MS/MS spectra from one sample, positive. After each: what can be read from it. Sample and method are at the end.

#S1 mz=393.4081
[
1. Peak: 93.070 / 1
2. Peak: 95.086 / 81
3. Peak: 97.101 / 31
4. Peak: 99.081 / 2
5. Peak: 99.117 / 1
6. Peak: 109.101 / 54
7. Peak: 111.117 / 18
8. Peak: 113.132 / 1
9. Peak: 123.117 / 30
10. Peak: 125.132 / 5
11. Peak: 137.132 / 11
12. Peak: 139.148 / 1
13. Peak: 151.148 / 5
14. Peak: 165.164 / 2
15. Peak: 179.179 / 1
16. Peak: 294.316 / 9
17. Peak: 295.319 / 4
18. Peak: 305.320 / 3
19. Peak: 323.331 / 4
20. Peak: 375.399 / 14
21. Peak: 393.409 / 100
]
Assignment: Ion C27H53O+, likely [M+H]+ of C27H52O; structure open. Retention 3928 s.
Chance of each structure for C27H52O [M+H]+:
heptacos-18-en-2-one, CCCCCCCCC=CCCCCCCCCCCCCCCCC(C)=O 0.09
CCCCCCCCC=CCCCCCCCCCCCC(=O)CCCCC (in silico) 0.04
heptacos-18-en-10-one, CCCCCCCCC=CCCCCCCCC(=O)CCCCCCCCC 0.03
CCCCCCCCC=CCCCCCCCCCCCCCC(=O)CCC (in silico) 0.03
something else 0.81
Peak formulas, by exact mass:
393.409 C27H53O+ (precursor)
375.399 C27H51+ loss of H2O
323.331 C22H43O+ loss of C5H10
305.320 C22H41+ loss of C5H12O
151.148 C11H19+
137.132 C10H17+
125.132 C9H17+
123.117 C9H15+
111.117 C8H15+
109.101 C8H13+
97.101 C7H13+
95.086 C7H11+

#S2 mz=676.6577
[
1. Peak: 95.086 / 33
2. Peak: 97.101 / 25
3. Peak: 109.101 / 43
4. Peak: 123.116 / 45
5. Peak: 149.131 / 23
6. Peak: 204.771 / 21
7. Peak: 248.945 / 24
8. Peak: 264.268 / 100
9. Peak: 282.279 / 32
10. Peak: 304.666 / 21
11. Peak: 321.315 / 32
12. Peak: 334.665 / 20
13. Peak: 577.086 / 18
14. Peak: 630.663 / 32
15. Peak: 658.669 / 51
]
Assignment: Fragments are those of a ceramide. Mass fits Cer 18:1;O2/26:1, C44H85NO3, as [M+H]+. Retention 3969 s.
Peak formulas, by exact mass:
321.315 C22H41O+
282.279 C18H36NO+
264.268 C18H34N+
123.116 C9H15+
109.101 C8H13+
97.101 C7H13+
95.086 C7H11+

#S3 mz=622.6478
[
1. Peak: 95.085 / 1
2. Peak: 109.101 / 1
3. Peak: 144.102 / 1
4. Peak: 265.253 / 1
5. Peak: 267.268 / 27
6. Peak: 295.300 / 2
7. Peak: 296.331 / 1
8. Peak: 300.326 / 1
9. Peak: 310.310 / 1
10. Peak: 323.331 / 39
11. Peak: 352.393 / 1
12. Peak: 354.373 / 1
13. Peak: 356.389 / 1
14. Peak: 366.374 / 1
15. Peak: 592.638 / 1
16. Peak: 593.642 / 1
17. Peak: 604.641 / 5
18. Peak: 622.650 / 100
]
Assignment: Ion formula probably C41H84NO2+. Retention 3944 s.
Peak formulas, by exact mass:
622.650 C41H84NO2+ (precursor)
604.641 C41H82NO+ loss of H2O
323.331 C22H43O+
295.300 C20H39O+
267.268 C18H35O+

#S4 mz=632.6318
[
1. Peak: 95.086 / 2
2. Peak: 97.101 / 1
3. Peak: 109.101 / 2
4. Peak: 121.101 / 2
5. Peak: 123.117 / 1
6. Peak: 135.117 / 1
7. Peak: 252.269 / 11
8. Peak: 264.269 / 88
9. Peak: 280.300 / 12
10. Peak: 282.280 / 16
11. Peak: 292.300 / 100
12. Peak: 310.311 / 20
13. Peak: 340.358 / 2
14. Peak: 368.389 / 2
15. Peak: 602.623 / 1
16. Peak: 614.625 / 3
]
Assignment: Cer 42:1;O2, C42H83NO3, [M+H-H2O]+; ceramide by its class-specific fragments. Retention 3953 s.
Peak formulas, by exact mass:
310.311 C20H40NO+
292.300 C20H38N+
282.280 C18H36NO+
280.300 C19H38N+
264.269 C18H34N+
252.269 C17H34N+

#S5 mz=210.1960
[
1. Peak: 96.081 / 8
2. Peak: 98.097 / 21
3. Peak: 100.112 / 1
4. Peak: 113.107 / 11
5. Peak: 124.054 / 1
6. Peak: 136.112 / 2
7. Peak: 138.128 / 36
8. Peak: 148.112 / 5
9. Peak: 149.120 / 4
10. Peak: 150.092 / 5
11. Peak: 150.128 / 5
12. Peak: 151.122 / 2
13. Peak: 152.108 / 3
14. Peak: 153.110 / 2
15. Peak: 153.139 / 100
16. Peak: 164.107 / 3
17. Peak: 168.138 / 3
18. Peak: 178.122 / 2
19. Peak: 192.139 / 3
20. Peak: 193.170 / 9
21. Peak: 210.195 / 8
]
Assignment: Ion C12H24N3+, likely [M+H]+ of C12H23N3; structure open. Retention 3942 s.
Peak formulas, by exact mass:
210.195 C12H24N3+ (precursor)
193.170 C12H21N2+ loss of NH3
153.139 C9H17N2+ loss of C3H7N
150.128 C10H16N+ loss of C2H8N2
138.128 C9H16N+ loss of C3H8N2
113.107 C6H13N2+ loss of C6H11N
98.097 C6H12N+
96.081 C6H10N+

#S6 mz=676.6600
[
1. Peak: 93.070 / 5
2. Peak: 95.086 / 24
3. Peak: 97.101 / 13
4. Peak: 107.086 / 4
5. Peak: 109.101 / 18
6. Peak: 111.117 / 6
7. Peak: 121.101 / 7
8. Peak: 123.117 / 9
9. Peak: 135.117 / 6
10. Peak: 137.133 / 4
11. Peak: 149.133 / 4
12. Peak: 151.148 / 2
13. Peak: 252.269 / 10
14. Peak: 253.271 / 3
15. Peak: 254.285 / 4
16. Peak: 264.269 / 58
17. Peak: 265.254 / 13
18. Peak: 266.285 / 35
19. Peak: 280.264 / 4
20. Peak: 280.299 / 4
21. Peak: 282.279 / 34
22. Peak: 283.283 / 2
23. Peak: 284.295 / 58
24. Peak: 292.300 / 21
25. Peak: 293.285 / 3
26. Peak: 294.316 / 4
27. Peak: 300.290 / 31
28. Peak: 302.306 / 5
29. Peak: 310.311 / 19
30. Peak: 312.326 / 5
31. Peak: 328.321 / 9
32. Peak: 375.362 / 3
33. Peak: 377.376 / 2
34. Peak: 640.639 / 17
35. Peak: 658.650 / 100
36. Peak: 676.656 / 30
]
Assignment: Fragments are those of a ceramide. Mass fits Cer 44:2;O2, C44H85NO3, as [M+H]+. Retention 3910 s.
Peak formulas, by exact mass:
676.656 C44H86NO3+ (precursor)
658.650 C44H84NO2+ loss of H2O
640.639 C44H82NO+ loss of 2 H2O
328.321 C20H42NO2+
312.326 C20H42NO+
310.311 C20H40NO+
302.306 C18H40NO2+
300.290 C18H38NO2+
292.300 C20H38N+
284.295 C18H38NO+
282.279 C18H36NO+
280.264 C18H34NO+
266.285 C18H36N+
264.269 C18H34N+
254.285 C17H36N+
252.269 C17H34N+
135.117 C10H15+
123.117 C9H15+
121.101 C9H13+
111.117 C8H15+
109.101 C8H13+
97.101 C7H13+
95.086 C7H11+
93.070 C7H9+

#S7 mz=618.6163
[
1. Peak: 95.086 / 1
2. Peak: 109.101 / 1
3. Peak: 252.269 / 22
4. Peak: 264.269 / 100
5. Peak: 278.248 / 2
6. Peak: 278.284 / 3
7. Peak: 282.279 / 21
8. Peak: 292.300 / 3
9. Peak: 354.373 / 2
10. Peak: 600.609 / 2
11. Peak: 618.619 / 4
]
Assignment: Lipid: Cer 18:1;O2/23:0 (C41H81NO3, [M+H-H2O]+). Double-bond positions are not determined. Retention 3908 s.
Peak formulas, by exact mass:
618.619 C41H80NO2+ (precursor)
282.279 C18H36NO+
264.269 C18H34N+
252.269 C17H34N+

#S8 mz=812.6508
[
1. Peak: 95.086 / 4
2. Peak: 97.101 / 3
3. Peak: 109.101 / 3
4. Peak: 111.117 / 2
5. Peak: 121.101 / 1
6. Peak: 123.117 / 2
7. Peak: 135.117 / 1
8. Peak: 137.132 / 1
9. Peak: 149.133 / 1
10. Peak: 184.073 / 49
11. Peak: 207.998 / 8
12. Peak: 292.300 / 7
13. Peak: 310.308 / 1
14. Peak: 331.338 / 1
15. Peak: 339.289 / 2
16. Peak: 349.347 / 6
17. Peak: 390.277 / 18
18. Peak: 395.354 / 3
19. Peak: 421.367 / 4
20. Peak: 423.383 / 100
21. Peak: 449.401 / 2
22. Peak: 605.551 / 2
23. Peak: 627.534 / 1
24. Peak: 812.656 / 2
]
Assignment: Ion C47H91NO7P+, likely [M+H]+ of C47H90NO7P; structure open. Class: Glycerophospholipids. Retention 3921 s.
Peak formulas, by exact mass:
812.656 C47H91NO7P+ (precursor)
423.383 C27H51O3+
390.277 C20H41NO4P+
349.347 C24H45O+
292.300 C20H38N+
184.073 C5H15NO4P+

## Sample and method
Organism or sample type: Homo sapiens
Instrument: LTQ Orbitrap Velos
This injection: treatment: icMERS-CoV infection; method: lipidomics LC-MS/MS positive mode, HSS T3 column, LTQ Orbitrap Velos; material: primary human airway epithelial cells; time: 12 h
Title: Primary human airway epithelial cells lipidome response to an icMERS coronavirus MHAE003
